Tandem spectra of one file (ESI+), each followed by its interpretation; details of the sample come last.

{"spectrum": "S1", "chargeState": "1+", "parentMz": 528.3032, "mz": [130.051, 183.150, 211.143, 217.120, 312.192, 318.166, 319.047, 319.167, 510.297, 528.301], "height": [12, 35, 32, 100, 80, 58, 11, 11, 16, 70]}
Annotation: Ion C24H42N5O8+, likely [M+H]+ of C24H41N5O8; structure open. Class: Polypeptides. tR 1.9 min.
Assigned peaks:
- 130.051: C5H8NO3+
- 183.150: C10H19N2O+
- 211.143: C11H19N2O2+
- 312.192: C15H26N3O4+
- 318.166: C13H24N3O6+
- 528.301: precursor
Ranked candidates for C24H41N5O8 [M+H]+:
- CCC(C)C(NC(=O)C1CCCN1)C(=O)NC(C(=O)N1CCCC1C(=O)NC(C(=O)O)C(C)O)C(C)O (in silico), p=8%
- CC(C)CC(NC(=O)C1CCCN1)C(=O)NC(C(=O)N1CCCC1C(=O)NC(C(=O)O)C(C)O)C(C)O (in silico), p=5%
- none of these, p=87%

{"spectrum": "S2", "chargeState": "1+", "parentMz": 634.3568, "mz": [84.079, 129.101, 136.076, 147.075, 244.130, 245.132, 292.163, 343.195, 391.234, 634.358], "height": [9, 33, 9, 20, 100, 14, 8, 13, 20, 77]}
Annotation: Ion C30H48N7O8+, likely [M+H]+ of C30H47N7O8; structure open. Class: Carboxylic acids and derivatives. tR 2.0 min.
Assigned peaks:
- 84.079: C5H10N+
- 129.101: C6H13N2O+
- 136.076: C8H10NO+
- 634.358: precursor
Ranked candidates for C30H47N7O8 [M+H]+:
- CC(C)C(NC(=O)C(CCCCN)NC(=O)C(N)Cc1ccc(O)cc1)C(=O)N1CCCC1C(=O)NC(CCC(N)=O)C(=O)O (in silico), p=21%
- CC(C)C(NC(=O)C(Cc1ccc(O)cc1)NC(=O)C(N)CCCCN)C(=O)N1CCCC1C(=O)NC(CCC(N)=O)C(=O)O (in silico), p=4%
- none of these, p=75%

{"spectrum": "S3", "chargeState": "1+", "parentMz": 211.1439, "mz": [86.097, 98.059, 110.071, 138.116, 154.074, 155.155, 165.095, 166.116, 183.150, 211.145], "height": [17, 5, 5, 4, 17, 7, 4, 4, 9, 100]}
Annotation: Cyclo(proline-leucine), CC(C)CC1NC(=O)C2CCCN2C1=O or a close isomer (C11H18N2O2, [M+H]+). Class: Carboxylic acids and derivatives. tR 1.9 min.
Assigned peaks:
- 86.097: C5H12N+ (loss of C6H7NO2)
- 98.059: C5H8NO+ (loss of C6H11NO)
- 155.155: C9H19N2+ (loss of C2O2)
- 183.150: C10H19N2O+ (loss of CO)
- 211.145: precursor
Ranked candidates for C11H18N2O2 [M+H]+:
- Cyclo(proline-leucine), CC(C)CC1NC(=O)C2CCCN2C1=O, p=93%
- none of these, p=7%

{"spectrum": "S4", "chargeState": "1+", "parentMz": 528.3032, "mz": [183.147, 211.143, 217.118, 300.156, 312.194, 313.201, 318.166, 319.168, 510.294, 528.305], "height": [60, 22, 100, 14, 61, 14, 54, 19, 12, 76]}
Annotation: Ion C24H42N5O8+, likely [M+H]+ of C24H41N5O8; structure open. Class: Polypeptides. tR 1.9 min.
Assigned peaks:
- 211.143: C11H19N2O2+
- 217.118: C9H17N2O4+
- 300.156: C13H22N3O5+
- 312.194: C15H26N3O4+
- 313.201: C17H29O5+
- 510.294: C24H40N5O7+ (loss of H2O)
- 528.305: precursor
Ranked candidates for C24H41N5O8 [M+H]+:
- CCC(C)C(NC(=O)C1CCCN1)C(=O)NC(C(=O)N1CCCC1C(=O)NC(C(=O)O)C(C)O)C(C)O (in silico), p=8%
- CC(C)CC(NC(=O)C1CCCN1)C(=O)NC(C(=O)N1CCCC1C(=O)NC(C(=O)O)C(C)O)C(C)O (in silico), p=5%
- none of these, p=87%

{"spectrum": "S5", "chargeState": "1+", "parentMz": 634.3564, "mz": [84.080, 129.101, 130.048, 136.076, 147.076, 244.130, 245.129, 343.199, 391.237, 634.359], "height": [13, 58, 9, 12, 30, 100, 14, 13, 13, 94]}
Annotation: Ion C30H48N7O8+, likely [M+H]+ of C30H47N7O8; structure open. Class: Carboxylic acids and derivatives. tR 1.9 min.
Assigned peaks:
- 84.080: C5H10N+
- 129.101: C6H13N2O+
- 136.076: C8H10NO+
- 147.076: C5H11N2O3+
- 245.129: C14H17N2O2+
- 634.359: precursor
Ranked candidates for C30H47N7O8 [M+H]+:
- CC(C)C(NC(=O)C(CCCCN)NC(=O)C(N)Cc1ccc(O)cc1)C(=O)N1CCCC1C(=O)NC(CCC(N)=O)C(=O)O (in silico), p=21%
- CC(C)C(NC(=O)C(Cc1ccc(O)cc1)NC(=O)C(N)CCCCN)C(=O)N1CCCC1C(=O)NC(CCC(N)=O)C(=O)O (in silico), p=4%
- none of these, p=75%

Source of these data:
Source given for the study: Escherichia coli
Mass spectrometer: maXis 4G
Material: culture supernatant
Medium: tryptic soy broth
Extract: solid-phase extraction, methanol eluate
Dataset: AMG Bloom Attack
